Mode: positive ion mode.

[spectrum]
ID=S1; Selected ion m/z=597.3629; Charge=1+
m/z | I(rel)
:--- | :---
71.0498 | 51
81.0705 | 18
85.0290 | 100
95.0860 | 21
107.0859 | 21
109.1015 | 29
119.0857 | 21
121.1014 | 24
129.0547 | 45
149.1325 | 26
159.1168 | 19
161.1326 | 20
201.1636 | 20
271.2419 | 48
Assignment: The ion is C32H53O10+. Observed at 347 s.
Annotated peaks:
71.0498 C4H7O+
81.0705 C6H9+
85.0290 C4H5O2+
95.0860 C7H11+
107.0859 C8H11+
109.1015 C8H13+
119.0857 C9H11+
121.1014 C9H13+
129.0547 C6H9O3+
149.1325 C11H17+
159.1168 C12H15+
161.1326 C12H17+
201.1636 C15H21+
271.2419 C20H31+

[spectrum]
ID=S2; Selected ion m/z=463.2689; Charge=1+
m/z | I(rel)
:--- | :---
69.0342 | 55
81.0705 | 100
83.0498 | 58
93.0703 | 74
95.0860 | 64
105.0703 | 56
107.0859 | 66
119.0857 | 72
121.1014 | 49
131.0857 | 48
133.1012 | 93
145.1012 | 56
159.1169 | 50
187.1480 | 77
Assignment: The ion is C26H39O7+. Observed at 369 s.
Annotated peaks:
69.0342 C4H5O+
81.0705 C6H9+
83.0498 C5H7O+
93.0703 C7H9+
95.0860 C7H11+
105.0703 C8H9+
107.0859 C8H11+
119.0857 C9H11+
121.1014 C9H13+
131.0857 C10H11+
133.1012 C10H13+
145.1012 C11H13+
159.1169 C12H15+
187.1480 C14H19+

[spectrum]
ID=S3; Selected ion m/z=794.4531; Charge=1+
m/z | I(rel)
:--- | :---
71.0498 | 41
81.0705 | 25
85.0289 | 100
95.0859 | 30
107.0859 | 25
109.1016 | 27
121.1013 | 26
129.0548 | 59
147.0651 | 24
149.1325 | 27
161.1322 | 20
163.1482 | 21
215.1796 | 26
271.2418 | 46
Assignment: Likely formula C38H64O16 ([M+NH4]+, ion C38H68NO16+). Observed at 350 s.
Annotated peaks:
71.0498 C4H7O+
81.0705 C6H9+
85.0289 C4H5O2+
95.0859 C7H11+
107.0859 C8H11+
109.1016 C8H13+
121.1013 C9H13+
129.0548 C6H9O3+
147.0651 C6H11O4+
149.1325 C11H17+
161.1322 C12H17+
163.1482 C12H19+
215.1796 C16H23+
271.2418 C20H31+

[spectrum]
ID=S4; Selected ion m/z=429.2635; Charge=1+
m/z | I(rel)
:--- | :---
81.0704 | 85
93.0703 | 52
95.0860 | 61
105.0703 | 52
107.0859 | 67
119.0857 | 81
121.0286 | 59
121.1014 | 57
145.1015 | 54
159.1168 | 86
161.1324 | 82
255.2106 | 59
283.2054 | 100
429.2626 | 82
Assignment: The ion is C26H37O5+. Observed at 349 s.
Annotated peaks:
81.0704 C6H9+
93.0703 C7H9+
95.0860 C7H11+
105.0703 C8H9+
107.0859 C8H11+
119.0857 C9H11+
121.0286 C7H5O2+
121.1014 C9H13+
145.1015 C11H13+
159.1168 C12H15+
161.1324 C12H17+
255.2106 C19H27+
283.2054 C20H27O+
429.2626 C26H37O5+ (precursor)

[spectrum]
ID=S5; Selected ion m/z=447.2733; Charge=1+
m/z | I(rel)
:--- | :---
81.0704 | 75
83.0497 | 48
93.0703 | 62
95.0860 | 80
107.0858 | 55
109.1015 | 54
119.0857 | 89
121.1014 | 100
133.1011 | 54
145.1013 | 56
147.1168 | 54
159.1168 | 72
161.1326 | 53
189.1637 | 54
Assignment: The ion is C26H39O6+. Observed at 370 s.
Annotated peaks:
81.0704 C6H9+
83.0497 C5H7O+
93.0703 C7H9+
95.0860 C7H11+
107.0858 C8H11+
109.1015 C8H13+
119.0857 C9H11+
121.1014 C9H13+
133.1011 C10H13+
145.1013 C11H13+
147.1168 C11H15+
159.1168 C12H15+
161.1326 C12H17+
189.1637 C14H21+

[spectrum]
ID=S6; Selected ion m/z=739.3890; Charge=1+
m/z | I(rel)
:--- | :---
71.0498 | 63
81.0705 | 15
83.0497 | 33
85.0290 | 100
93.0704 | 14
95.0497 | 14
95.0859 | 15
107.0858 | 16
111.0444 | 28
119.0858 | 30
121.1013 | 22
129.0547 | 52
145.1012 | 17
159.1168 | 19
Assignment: Likely formula C38H58O14 ([M+H]+, ion C38H59O14+). Observed at 379 s.
Annotated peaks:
71.0498 C4H7O+
81.0705 C6H9+
83.0497 C5H7O+
85.0290 C4H5O2+
93.0704 C7H9+
95.0497 C6H7O+
95.0859 C7H11+
107.0858 C8H11+
111.0444 C6H7O2+
119.0858 C9H11+
121.1013 C9H13+
129.0547 C6H9O3+
145.1012 C11H13+
159.1168 C12H15+

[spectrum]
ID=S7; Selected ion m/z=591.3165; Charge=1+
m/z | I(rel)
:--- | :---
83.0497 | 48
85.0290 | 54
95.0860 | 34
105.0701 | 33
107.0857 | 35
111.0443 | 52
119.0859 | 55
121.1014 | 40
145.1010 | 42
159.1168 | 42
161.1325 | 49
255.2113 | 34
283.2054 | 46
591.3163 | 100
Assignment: The ion is C32H47O10+. Observed at 374 s.
Annotated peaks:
83.0497 C5H7O+
85.0290 C4H5O2+
95.0860 C7H11+
105.0701 C8H9+
107.0857 C8H11+
111.0443 C6H7O2+
119.0859 C9H11+
121.1014 C9H13+
145.1010 C11H13+
159.1168 C12H15+
161.1325 C12H17+
255.2113 C19H27+
283.2054 C20H27O+
591.3163 C32H47O10+ (precursor)

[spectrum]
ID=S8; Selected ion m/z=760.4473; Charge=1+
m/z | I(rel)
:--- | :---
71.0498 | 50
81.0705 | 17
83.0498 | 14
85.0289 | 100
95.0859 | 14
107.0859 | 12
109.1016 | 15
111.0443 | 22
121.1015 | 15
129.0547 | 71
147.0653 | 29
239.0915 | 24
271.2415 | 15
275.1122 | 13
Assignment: Likely formula C38H62O14 ([M+NH4]+, ion C38H66NO14+). Observed at 347 s.
Annotated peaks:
71.0498 C4H7O+
81.0705 C6H9+
83.0498 C5H7O+
85.0289 C4H5O2+
95.0859 C7H11+
107.0859 C8H11+
109.1016 C8H13+
111.0443 C6H7O2+
121.1015 C9H13+
129.0547 C6H9O3+
147.0653 C6H11O4+
239.0915 C12H15O5+
271.2415 C20H31+
275.1122 C12H19O7+

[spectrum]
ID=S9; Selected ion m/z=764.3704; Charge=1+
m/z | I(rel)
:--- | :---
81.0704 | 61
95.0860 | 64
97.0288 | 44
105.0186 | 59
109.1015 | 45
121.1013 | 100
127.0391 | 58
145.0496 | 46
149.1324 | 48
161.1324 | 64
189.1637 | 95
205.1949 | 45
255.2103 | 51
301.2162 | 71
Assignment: Likely formula C35H54O17 ([M+NH4]+, ion C35H58NO17+). Observed at 335 s.
Annotated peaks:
81.0704 C6H9+
95.0860 C7H11+
97.0288 C5H5O2+
105.0186 C3H5O4+
109.1015 C8H13+
121.1013 C9H13+
127.0391 C6H7O3+
145.0496 C6H9O4+
149.1324 C11H17+
161.1324 C12H17+
189.1637 C14H21+
205.1949 C15H25+
255.2103 C19H27+
301.2162 C20H29O2+

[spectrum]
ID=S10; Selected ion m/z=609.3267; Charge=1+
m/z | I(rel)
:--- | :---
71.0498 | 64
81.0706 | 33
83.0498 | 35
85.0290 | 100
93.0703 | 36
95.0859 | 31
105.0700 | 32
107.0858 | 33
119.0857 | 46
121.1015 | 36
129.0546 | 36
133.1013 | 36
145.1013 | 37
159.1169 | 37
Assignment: The ion is C32H49O11+. Observed at 369 s.
Annotated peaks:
71.0498 C4H7O+
81.0706 C6H9+
83.0498 C5H7O+
85.0290 C4H5O2+
93.0703 C7H9+
95.0859 C7H11+
105.0700 C8H9+
107.0858 C8H11+
119.0857 C9H11+
121.1015 C9H13+
129.0546 C6H9O3+
133.1013 C10H13+
145.1013 C11H13+
159.1169 C12H15+

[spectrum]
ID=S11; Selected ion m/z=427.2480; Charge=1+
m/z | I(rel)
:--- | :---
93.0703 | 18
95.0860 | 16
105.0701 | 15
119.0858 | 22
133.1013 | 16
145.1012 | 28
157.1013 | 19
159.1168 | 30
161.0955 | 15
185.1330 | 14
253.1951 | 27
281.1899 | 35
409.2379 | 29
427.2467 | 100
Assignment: The ion is C26H35O5+. Observed at 370 s.
Annotated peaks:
93.0703 C7H9+
95.0860 C7H11+
105.0701 C8H9+
119.0858 C9H11+
133.1013 C10H13+
145.1012 C11H13+
157.1013 C12H13+
159.1168 C12H15+
161.0955 C11H13O+
185.1330 C14H17+
253.1951 C19H25+
281.1899 C20H25O+
409.2379 C26H33O4+ loss of H2O
427.2467 C26H35O5+ (precursor)

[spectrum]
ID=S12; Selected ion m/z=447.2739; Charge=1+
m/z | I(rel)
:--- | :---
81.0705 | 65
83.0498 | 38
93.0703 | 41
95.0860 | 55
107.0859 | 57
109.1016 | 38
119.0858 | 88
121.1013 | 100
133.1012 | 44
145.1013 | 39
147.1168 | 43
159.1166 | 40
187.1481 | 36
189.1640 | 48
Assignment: The ion is C26H39O6+. Class: Prenol lipids. Observed at 348 s.
Annotated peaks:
81.0705 C6H9+
83.0498 C5H7O+
93.0703 C7H9+
95.0860 C7H11+
107.0859 C8H11+
109.1016 C8H13+
119.0858 C9H11+
121.1013 C9H13+
133.1012 C10H13+
145.1013 C11H13+
147.1168 C11H15+
159.1166 C12H15+
187.1481 C14H19+
189.1640 C14H21+

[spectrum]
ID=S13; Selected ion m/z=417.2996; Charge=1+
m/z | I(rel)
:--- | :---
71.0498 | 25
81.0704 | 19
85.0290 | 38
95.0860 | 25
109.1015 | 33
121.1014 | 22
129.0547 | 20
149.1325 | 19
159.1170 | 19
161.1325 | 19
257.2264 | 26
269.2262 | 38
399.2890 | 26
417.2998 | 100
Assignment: The ion is C26H41O4+. Observed at 347 s.
Annotated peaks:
71.0498 C4H7O+
81.0704 C6H9+
85.0290 C4H5O2+
95.0860 C7H11+
109.1015 C8H13+
121.1014 C9H13+
129.0547 C6H9O3+
149.1325 C11H17+
159.1170 C12H15+
161.1325 C12H17+
257.2264 C19H29+
269.2262 C20H29+
399.2890 C26H39O3+ loss of H2O
417.2998 C26H41O4+ (precursor)

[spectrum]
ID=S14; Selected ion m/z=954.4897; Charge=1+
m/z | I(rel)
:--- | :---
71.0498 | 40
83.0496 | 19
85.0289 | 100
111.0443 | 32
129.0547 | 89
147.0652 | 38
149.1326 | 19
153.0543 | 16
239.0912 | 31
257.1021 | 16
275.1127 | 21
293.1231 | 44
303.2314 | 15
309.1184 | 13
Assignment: Likely formula C44H72O21 ([M+NH4]+, ion C44H76NO21+). Observed at 348 s.
Annotated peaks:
71.0498 C4H7O+
83.0496 C5H7O+
85.0289 C4H5O2+
111.0443 C6H7O2+
129.0547 C6H9O3+
147.0652 C6H11O4+
149.1326 C11H17+
153.0543 C8H9O3+
239.0912 C12H15O5+
257.1021 C12H17O6+
275.1127 C12H19O7+
293.1231 C12H21O8+
303.2314 C20H31O2+
309.1184 C12H21O9+

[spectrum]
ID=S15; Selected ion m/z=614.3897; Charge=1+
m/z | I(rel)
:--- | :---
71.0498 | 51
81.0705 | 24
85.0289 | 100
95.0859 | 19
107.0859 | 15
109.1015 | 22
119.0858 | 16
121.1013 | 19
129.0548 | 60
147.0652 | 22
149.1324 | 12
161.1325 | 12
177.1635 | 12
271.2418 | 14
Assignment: Likely formula C32H52O10 ([M+NH4]+, ion C32H56NO10+). Observed at 347 s.
Annotated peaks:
71.0498 C4H7O+
81.0705 C6H9+
85.0289 C4H5O2+
95.0859 C7H11+
107.0859 C8H11+
109.1015 C8H13+
119.0858 C9H11+
121.1013 C9H13+
129.0548 C6H9O3+
147.0652 C6H11O4+
149.1324 C11H17+
161.1325 C12H17+
177.1635 C13H21+
271.2418 C20H31+

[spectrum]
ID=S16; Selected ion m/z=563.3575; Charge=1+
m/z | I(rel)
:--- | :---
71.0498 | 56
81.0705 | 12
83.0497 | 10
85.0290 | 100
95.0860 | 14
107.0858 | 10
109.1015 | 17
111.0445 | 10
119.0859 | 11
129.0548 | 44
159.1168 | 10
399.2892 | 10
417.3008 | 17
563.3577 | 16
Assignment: The ion is C32H51O8+. Observed at 346 s.
Annotated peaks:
71.0498 C4H7O+
81.0705 C6H9+
83.0497 C5H7O+
85.0290 C4H5O2+
95.0860 C7H11+
107.0858 C8H11+
109.1015 C8H13+
111.0445 C6H7O2+
119.0859 C9H11+
129.0548 C6H9O3+
159.1168 C12H15+
399.2892 C26H39O3+
417.3008 C26H41O4+
563.3577 C32H51O8+ (precursor)

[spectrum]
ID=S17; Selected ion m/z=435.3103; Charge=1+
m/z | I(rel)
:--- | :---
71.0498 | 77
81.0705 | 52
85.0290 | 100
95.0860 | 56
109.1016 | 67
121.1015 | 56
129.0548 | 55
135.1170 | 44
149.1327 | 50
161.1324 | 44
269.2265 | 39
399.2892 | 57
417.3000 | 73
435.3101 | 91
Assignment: The ion is C26H43O5+. Observed at 347 s.
Annotated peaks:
71.0498 C4H7O+
81.0705 C6H9+
85.0290 C4H5O2+
95.0860 C7H11+
109.1016 C8H13+
121.1015 C9H13+
129.0548 C6H9O3+
135.1170 C10H15+
149.1327 C11H17+
161.1324 C12H17+
269.2265 C20H29+
399.2892 C26H39O3+ loss of 2 H2O
417.3000 C26H41O4+ loss of H2O
435.3101 C26H43O5+ (precursor)

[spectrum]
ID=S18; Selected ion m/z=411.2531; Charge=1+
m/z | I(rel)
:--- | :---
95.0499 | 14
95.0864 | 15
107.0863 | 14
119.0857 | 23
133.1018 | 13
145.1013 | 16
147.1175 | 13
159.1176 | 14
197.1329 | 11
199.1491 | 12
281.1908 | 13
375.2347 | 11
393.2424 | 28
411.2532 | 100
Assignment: The ion is C26H35O4+. Observed at 344 s.
Annotated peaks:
95.0499 C6H7O+
95.0864 C7H11+
107.0863 C8H11+
119.0857 C9H11+
133.1018 C10H13+
145.1013 C11H13+
147.1175 C11H15+
159.1176 C12H15+
197.1329 C15H17+
199.1491 C15H19+
281.1908 C20H25O+
393.2424 C26H33O3+ loss of H2O
411.2532 C26H35O4+ (precursor)

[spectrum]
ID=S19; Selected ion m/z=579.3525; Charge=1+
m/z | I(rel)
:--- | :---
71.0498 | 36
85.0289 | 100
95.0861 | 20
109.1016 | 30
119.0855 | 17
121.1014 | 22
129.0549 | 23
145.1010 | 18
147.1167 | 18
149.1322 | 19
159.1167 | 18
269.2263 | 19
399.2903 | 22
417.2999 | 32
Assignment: The ion is C32H51O9+. Observed at 347 s.
Annotated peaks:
71.0498 C4H7O+
85.0289 C4H5O2+
95.0861 C7H11+
109.1016 C8H13+
119.0855 C9H11+
121.1014 C9H13+
129.0549 C6H9O3+
145.1010 C11H13+
147.1167 C11H15+
149.1322 C11H17+
159.1167 C12H15+
269.2263 C20H29+
399.2903 C26H39O3+
417.2999 C26H41O4+

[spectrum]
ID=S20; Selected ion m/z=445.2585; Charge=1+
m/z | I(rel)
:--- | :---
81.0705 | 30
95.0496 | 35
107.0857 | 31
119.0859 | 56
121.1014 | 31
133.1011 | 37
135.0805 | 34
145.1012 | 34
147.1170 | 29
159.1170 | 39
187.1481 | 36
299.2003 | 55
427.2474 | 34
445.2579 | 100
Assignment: The ion is C26H37O6+. Observed at 382 s.
Annotated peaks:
81.0705 C6H9+
95.0496 C6H7O+
107.0857 C8H11+
119.0859 C9H11+
121.1014 C9H13+
133.1011 C10H13+
135.0805 C9H11O+
145.1012 C11H13+
147.1170 C11H15+
159.1170 C12H15+
187.1481 C14H19+
299.2003 C20H27O2+
427.2474 C26H35O5+ loss of H2O
445.2579 C26H37O6+ (precursor)

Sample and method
Organism: Capsicum annuum
MS platform: Orbitrap Fusion
This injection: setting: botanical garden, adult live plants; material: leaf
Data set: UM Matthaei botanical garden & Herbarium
Keywords: Plant peptides
Accession: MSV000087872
